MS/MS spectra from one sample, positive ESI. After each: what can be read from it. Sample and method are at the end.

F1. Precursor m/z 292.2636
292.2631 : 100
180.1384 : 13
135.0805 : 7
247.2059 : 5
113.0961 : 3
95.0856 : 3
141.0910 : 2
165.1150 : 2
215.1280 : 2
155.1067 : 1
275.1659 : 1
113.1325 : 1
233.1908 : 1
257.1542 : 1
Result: Likely formula C19H33NO ([M+H]+, ion C19H34NO+). Retention 8.5 min.

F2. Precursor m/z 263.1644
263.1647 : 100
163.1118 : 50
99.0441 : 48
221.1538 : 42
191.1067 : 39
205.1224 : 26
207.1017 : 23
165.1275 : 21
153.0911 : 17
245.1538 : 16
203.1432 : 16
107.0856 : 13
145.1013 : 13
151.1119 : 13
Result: Composition C16H23O3+; not identified further. Retention 8.5 min.

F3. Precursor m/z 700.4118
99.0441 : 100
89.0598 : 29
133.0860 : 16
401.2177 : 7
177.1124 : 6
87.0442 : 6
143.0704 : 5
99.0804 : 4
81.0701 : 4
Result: Likely formula C32H58O15 ([M+NH4]+, ion C32H62NO15+). Likely class: Carboxylic acids and derivatives. Retention 8.5 min.

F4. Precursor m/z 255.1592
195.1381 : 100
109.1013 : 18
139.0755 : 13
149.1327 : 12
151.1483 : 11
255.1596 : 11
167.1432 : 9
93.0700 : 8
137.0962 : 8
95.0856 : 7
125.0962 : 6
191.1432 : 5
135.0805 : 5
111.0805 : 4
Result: Composition C14H23O4+; not identified further. Retention 8.6 min.

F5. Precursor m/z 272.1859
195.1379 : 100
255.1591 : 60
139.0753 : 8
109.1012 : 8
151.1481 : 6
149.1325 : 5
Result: Composition C14H26NO4+; not identified further. Retention 8.6 min.

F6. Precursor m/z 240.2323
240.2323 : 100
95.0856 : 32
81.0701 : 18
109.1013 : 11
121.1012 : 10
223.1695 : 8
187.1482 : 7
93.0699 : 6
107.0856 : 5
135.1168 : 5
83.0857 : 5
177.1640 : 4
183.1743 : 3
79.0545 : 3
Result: Composition C15H30NO+; not identified further. Retention 8.6 min.

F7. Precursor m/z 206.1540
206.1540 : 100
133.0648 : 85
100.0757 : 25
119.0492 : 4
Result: Likely formula C13H19NO ([M+H]+, ion C13H20NO+). Retention 8.6 min.

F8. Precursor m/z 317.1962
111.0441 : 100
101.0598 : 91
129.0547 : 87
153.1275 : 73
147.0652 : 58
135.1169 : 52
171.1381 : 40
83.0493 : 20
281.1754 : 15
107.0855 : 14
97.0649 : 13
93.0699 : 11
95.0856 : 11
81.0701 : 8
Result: Likely formula C16H28O6 ([M+H]+, ion C16H29O6+). Retention 8.6 min.

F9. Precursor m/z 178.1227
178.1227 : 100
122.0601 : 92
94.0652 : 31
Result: Likely formula C11H15NO ([M+H]+, ion C11H16NO+). Retention 8.7 min.

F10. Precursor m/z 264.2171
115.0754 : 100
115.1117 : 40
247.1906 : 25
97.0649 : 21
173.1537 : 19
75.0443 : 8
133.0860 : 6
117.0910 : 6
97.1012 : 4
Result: Likely formula C13H26O4 ([M+NH4]+, ion C13H30NO4+). Retention 8.7 min.

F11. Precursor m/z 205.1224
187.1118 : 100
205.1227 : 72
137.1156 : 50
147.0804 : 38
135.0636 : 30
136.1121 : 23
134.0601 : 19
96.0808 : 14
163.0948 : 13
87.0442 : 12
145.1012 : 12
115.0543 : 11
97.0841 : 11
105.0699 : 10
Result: Composition C13H17O2+; not identified further. Retention 8.7 min.

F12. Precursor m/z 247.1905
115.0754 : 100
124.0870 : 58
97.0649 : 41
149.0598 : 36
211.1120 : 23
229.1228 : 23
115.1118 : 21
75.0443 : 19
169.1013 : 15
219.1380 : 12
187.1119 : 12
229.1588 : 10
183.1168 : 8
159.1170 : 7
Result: Composition C13H27O4+; not identified further. Another ion of the same compound would help confirm this. Retention 8.8 min.

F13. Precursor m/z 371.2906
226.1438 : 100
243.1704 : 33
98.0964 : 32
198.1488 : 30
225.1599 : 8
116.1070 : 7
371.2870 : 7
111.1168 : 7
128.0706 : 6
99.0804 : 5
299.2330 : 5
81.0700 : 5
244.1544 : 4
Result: Composition C20H39N2O4+; not identified further. Retention 8.8 min.

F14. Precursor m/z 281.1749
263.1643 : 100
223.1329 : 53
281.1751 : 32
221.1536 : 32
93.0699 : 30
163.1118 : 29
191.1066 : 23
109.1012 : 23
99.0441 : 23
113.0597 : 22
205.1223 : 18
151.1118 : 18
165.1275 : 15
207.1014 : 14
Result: Likely formula C16H24O4 ([M+H]+, ion C16H25O4+). Retention 8.8 min.

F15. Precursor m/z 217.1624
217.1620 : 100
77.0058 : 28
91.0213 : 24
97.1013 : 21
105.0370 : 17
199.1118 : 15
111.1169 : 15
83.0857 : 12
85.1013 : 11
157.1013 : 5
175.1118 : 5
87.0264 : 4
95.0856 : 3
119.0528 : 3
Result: Likely formula C12H24OS ([M+H]+, ion C12H25OS+). Retention 8.8 min.

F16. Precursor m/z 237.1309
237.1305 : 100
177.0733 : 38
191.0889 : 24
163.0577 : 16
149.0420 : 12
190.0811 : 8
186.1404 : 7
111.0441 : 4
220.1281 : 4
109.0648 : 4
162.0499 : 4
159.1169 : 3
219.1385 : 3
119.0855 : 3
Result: Composition C14H21OS+; not identified further. Retention 8.8 min.

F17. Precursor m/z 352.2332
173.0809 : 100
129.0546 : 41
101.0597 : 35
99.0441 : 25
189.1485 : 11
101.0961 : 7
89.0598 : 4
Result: Likely formula C16H30O7 ([M+NH4]+, ion C16H34NO7+). Retention 8.8 min.
Structure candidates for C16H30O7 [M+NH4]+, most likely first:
  CCCCOCCOCCOCCOC(=O)CCCC(=O)OC (in silico): 0.18
  none of these: 0.82

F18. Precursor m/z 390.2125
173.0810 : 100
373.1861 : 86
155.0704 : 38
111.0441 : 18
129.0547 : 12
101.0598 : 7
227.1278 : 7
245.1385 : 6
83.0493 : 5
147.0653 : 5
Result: Likely formula C18H28O8 ([M+NH4]+, ion C18H32NO8+). Likely class: Carboxylic acids and derivatives. Retention 8.8 min.
Structure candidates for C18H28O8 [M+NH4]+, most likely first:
  O=C1CCCCC(=O)OCCOC(=O)CCCCC(=O)OCCCCO1 (in silico): 0.11
  none of these: 0.89

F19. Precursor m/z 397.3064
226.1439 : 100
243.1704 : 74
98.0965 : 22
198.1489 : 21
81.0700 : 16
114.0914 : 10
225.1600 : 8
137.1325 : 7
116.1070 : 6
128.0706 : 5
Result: Likely formula C22H40N2O4 ([M+H]+, ion C22H41N2O4+). Retention 8.9 min.

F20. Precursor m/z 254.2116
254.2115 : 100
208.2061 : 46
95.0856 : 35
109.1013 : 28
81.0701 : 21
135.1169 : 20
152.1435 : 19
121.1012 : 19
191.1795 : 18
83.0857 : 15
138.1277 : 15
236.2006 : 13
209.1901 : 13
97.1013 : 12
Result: Composition C15H28NO2+; not identified further. Retention 8.9 min.

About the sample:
Source given for the study: environmental samples
Acquired on: Q Exactive
Study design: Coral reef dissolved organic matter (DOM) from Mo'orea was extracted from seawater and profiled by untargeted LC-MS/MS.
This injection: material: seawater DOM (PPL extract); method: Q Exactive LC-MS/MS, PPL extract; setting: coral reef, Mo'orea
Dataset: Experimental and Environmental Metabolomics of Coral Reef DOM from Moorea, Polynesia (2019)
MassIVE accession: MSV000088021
